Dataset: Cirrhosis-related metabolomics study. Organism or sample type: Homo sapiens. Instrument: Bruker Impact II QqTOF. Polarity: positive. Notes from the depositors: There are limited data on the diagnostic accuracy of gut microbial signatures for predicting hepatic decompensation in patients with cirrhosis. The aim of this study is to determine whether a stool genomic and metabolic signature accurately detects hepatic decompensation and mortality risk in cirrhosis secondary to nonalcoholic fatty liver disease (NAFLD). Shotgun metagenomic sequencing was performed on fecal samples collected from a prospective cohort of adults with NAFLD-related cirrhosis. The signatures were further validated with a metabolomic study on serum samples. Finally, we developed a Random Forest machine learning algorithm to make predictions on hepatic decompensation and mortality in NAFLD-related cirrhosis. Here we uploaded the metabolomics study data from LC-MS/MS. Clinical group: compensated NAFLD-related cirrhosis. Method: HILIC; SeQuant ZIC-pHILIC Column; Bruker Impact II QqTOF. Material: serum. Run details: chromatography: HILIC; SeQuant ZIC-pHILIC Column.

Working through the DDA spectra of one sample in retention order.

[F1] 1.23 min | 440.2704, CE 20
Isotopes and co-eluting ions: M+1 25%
strong (20-100%): 71.085 [C5H11+] / 113.133 [C8H17+] / 180.981 [C4H5O6S+] / 198.992 [C4H7O7S+]
Interpretation: Composition C20H42NO7S+; not identified further.
Candidates for C20H38O7S [M+NH4]+, with the chance of each: Docusate, CCCCC(CC)COC(=O)CC(C(=O)OCC(CC)CCCC)S(=O)(=O)O, p=30%; CC(COC(=O)CC(C(=O)OCC(C)CC(C)(C)C)S(=O)(=O)O)CC(C)(C)C, p=8%; 1,4-dioctoxy-1,4-dioxobutane-2-sulfonic acid, CCCCCCCCOC(=O)CC(C(=O)OCCCCCCCC)S(=O)(=O)O, p=7%; 1,4-di(octan-3-yloxy)-1,4-dioxobutane-2-sulfonic acid, CCCCCC(CC)OC(=O)CC(C(=O)OC(CC)CCCCC)S(=O)(=O)O, p=6%; 1,4-bis(6-methylheptoxy)-1,4-dioxobutane-2-sulfonic acid, CC(C)CCCCCOC(=O)CC(C(=O)OCCCCCC(C)C)S(=O)(=O)O, p=5%; other, p=44%

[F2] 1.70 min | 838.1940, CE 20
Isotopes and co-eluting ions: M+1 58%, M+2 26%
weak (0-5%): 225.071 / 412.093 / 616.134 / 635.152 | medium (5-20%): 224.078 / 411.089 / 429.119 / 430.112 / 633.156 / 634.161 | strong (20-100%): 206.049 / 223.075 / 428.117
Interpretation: Unknown.

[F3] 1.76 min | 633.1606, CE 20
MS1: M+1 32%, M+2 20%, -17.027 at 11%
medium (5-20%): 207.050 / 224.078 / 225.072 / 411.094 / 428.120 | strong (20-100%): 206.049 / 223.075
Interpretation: Unassigned.

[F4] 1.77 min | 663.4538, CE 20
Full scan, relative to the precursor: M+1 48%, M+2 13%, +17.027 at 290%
weak (0-5%): 495.268 [C30H40O4P+ (C12H24 lost)] / 609.398 | medium (5-20%): 552.332 / 608.397 | strong (20-100%): 551.332 [C34H48O4P+ (C8H16 lost)] / 607.392 [C38H56O4P+ (C4H8 lost)] / 663.455 [C42H64O4P+ precursor]
Interpretation: Composition C42H64O4P+; not identified further.

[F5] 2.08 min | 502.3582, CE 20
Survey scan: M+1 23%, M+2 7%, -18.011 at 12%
medium (5-20%): 87.045 [C4H7O2+] / 101.060 [C5H9O2+] / 101.097 [C6H13O+] / 117.092 [C6H13O2+] / 145.123 [C8H17O2+] / 161.118 [C8H17O3+] / 177.113 [C8H17O4+] / 191.128 [C9H19O4+] / 215.128 [C11H19O4+] / 229.143 [C12H21O4+] / 257.175 [C14H25O4+] / 489.306 / 491.850 / 492.839 / 500.349 | strong (20-100%): 89.060 [C4H9O2+] / 103.076 [C5H11O2+] / 133.087 [C6H13O3+] / 147.102 [C7H15O3+] / 471.296 / 485.333 [C23H49O10+ (NH3 lost)] / 502.359 [C23H52NO10+ precursor]
Interpretation: Ion C23H52NO10+, likely [M+NH4]+ of C23H48O10; structure open. Class: Organooxygen compounds.
Candidates for C23H48O10 [M+NH4]+, with the chance of each: CCCCOCCOCCOCCOCCOCCOCCOCCOCCOCCOC, p=18%; other, p=82%

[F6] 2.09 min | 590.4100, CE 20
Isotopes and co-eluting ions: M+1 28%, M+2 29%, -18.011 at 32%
medium (5-20%): 87.044 [C4H7O2+] / 101.060 [C5H9O2+] / 101.096 [C6H13O+] / 115.112 [C7H15O+] / 117.092 [C6H13O2+] / 129.092 [C7H13O2+] / 145.123 [C8H17O2+] / 159.138 [C9H19O2+] / 161.117 [C8H17O3+] / 191.128 [C9H19O4+] / 205.145 [C10H21O4+] / 557.370 / 573.388 [C27H57O12+ (NH3 lost)] / 580.892 / 587.924 | strong (20-100%): 89.060 [C4H9O2+] / 103.076 [C5H11O2+] / 133.087 [C6H13O3+] / 147.102 [C7H15O3+] / 177.113 [C8H17O4+] / 588.417 / 590.410 [C27H60NO12+ precursor]
Interpretation: Ion C27H60NO12+, likely [M+NH4]+ of C27H56O12; structure open.

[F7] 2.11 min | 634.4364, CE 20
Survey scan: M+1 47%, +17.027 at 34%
medium (5-20%): 87.044 [C4H7O2+] / 87.080 [C5H11O+] / 101.060 [C5H9O2+] / 101.097 [C6H13O+] / 115.112 [C7H15O+] / 117.091 [C6H13O2+] / 131.107 [C7H15O2+] / 145.123 [C8H17O2+] / 159.138 [C9H19O2+] / 161.118 [C8H17O3+] / 205.144 [C10H21O4+] / 631.447 / 632.772 | strong (20-100%): 89.060 [C4H9O2+] / 103.076 [C5H11O2+] / 133.086 [C6H13O3+] / 147.102 [C7H15O3+] / 177.113 [C8H17O4+] / 191.129 [C9H19O4+] / 631.948 / 632.445 / 634.437 [C29H64NO13+ precursor]
Interpretation: Ion C29H64NO13+, likely [M+NH4]+ of C29H60O13; structure open. Class: Organooxygen compounds.

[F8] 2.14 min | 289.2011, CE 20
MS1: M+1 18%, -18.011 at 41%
weak (0-5%): 67.054 / 79.054 [C6H7+] / 93.070 [C7H9+ (C8H20O5 lost)] / 95.086 / 123.082 / 143.107 [C8H15O2+ (C7H14O3 lost)] / 239.163 [C14H23O3+ (CH6O2 lost)] | medium (5-20%): 81.070 [C6H9+] / 83.086 [C6H11+] / 107.086 [C8H11+ (C7H18O5 lost)] / 121.101 [C9H13+ (C6H16O5 lost)] / 139.113 [C9H15O+ (C6H14O4 lost)] / 185.116 [C10H17O3+ (C5H12O2 lost)] / 203.129 [C10H19O4+ (C5H10O lost)] / 271.191 [C15H27O4+ (H2O lost)] / 275.186 [C14H27O5+ (CH2 lost)] | strong (20-100%): 69.070 [C5H9+] / 97.101 [C7H13+ (C8H16O5 lost)] / 125.097 [C8H13O+ (C7H16O4 lost)] / 171.102 [C9H15O3+ (C6H14O2 lost)] / 189.113 [C9H17O4+ (C6H12O lost)] / 257.175 [C14H25O4+ (CH4O lost)]
Interpretation: Ion C15H29O5+, likely [M+H]+ of C15H28O5; structure open.
Candidates for C15H28O5 [M+H]+, with the chance of each: neopentyl glycol sebacate, CC(C)(CO)COC(=O)CCCCCCCCC(=O)O, p=8%; 9-(6-hydroxyhexoxy)-9-oxononanoic acid, O=C(O)CCCCCCCC(=O)OCCCCCCO, p=8%; other, p=84%

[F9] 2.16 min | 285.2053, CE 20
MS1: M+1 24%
strong (20-100%): 69.070 [C5H9+] / 81.070 [C6H9+] / 97.065 [C6H9O+ (C10H20O3 lost)] / 107.087 [C8H11+ (C8H18O4 lost)] / 135.117 [C10H15+ (C6H14O4 lost)] / 153.130 / 285.207 [C16H29O4+ precursor]
Interpretation: Composition C16H29O4+; not identified further.
Candidates for C16H28O4 [M+H]+, with the chance of each: 1,7-dioxacyclooctadecane-8,18-dione, O=C1CCCCCCCCCC(=O)OCCCCCO1, p=38%; 3,3-dimethyl-1,5-dioxacyclohexadecane-6,16-dione, CC1(C)COC(=O)CCCCCCCCCC(=O)OC1, p=24%; other, p=38%

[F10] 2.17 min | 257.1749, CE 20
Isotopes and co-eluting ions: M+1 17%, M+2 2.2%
weak (0-5%): 69.034 [C4H5O+ (C10H20O3 lost)] / 83.048 [C5H7O+ (C9H18O3 lost)] / 111.080 [C7H11O+ (C7H14O3 lost)] / 221.154 [C14H21O2+ (2 H2O lost)] | medium (5-20%): 67.054 [C5H7+ (C9H18O4 lost)] / 79.054 [C6H7+ (C8H18O4 lost)] / 81.070 [C6H9+ (C8H16O4 lost)] / 93.070 [C7H9+ (C7H16O4 lost)] / 95.086 [C7H11+ (C7H14O4 lost)] / 98.105 / 107.086 [C8H11+ (C6H14O4 lost)] / 109.101 [C8H13+ (C6H12O4 lost)] / 126.100 / 153.092 [C9H13O2+ (C5H12O2 lost)] / 171.101 [C9H15O3+ (C5H10O lost)] / 189.113 [C9H17O4+ (C5H8 lost)] / 239.164 [C14H23O3+ (H2O lost)] | strong (20-100%): 69.070 [C5H9+ (C9H16O4 lost)] / 83.086 [C6H11+ (C8H14O4 lost)] / 97.101 [C7H13+ (C7H12O4 lost)] / 125.097 [C8H13O+ (C6H12O3 lost)] / 257.175 [C14H25O4+ precursor]
Interpretation: Composition C14H25O4+; not identified further. Possibly an in-source product of F8.

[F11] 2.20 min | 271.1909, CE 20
medium (5-20%): 81.069 [C6H9+ (C9H18O4 lost)] / 109.102 [C8H13+ (C7H14O4 lost)] / 121.103 [C9H13+ (C6H14O4 lost)] / 151.077 / 153.091 [C9H13O2+ (C6H14O2 lost)] / 237.149 [C14H21O3+ (CH6O lost)] | strong (20-100%): 69.070 [C5H9+] / 83.086 [C6H11+ (C9H16O4 lost)] / 93.070 [C7H9+ (C8H18O4 lost)] / 95.086 [C7H11+ (C8H16O4 lost)] / 97.102 [C7H13+ (C8H14O4 lost)] / 107.086 [C8H11+ (C7H16O4 lost)] / 123.081 [C8H11O+ (C7H16O3 lost)] / 125.097 [C8H13O+ (C7H14O3 lost)] / 171.102 [C9H15O3+ (C6H12O lost)] / 189.113 [C9H17O4+ (C6H10 lost)] / 195.139 [C12H19O2+ (C3H8O2 lost)] / 255.159 [C14H23O4+ (CH4 lost)] / 257.174 [C14H25O4+ (CH2 lost)] / 271.191 [C15H27O4+ precursor]
Interpretation: Composition C15H27O4+; not identified further.
Candidates for C15H26O4 [M+H]+, with the chance of each: CCC=CCCOC(=O)CCCCCCCC(=O)O (in silico), p=12%; 1,8-dioxacycloheptadecane-9,17-dione, O=C1CCCCCCCC(=O)OCCCCCCO1, p=8%; 2-methyl-1,4-dioxacyclohexadecane-5,16-dione, CC1COC(=O)CCCCCCCCCCC(=O)O1, p=4%; 10-(3-methylbut-2-enoxy)-10-oxodecanoic acid, CC(C)=CCOC(=O)CCCCCCCCC(=O)O, p=3%; other, p=73%

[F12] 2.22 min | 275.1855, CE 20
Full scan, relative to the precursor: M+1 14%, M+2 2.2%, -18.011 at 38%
weak (0-5%): 67.054 / 81.070 / 93.070 / 98.105 / 126.100 / 135.081 [C9H11O+ (C5H16O4 lost)] / 153.092 / 157.087 / 190.117 / 221.155 / 239.164 | medium (5-20%): 83.086 [C6H11+ (C8H16O5 lost)] / 107.086 [C8H11+ (C6H16O5 lost)] / 143.107 [C8H15O2+ (C6H12O3 lost)] / 172.106 / 258.178 | strong (20-100%): 69.070 [C5H9+] / 97.101 [C7H13+ (C7H14O5 lost)] / 125.097 [C8H13O+ (C6H14O4 lost)] / 171.102 [C9H15O3+ (C5H12O2 lost)] / 189.113 [C9H17O4+ (C5H10O lost)] / 257.175 [C14H25O4+ (H2O lost)]
Interpretation: Ion C14H27O5+, likely [M+H]+ of C14H26O5; structure open.
Candidates for C14H26O5 [M+H]+, with the chance of each: neopentyl glycol azelate, CC(C)(CO)COC(=O)CCCCCCCC(=O)O, p=30%; 9-(5-hydroxypentoxy)-9-oxononanoic acid, O=C(O)CCCCCCCC(=O)OCCCCCO, p=9%; other, p=61%
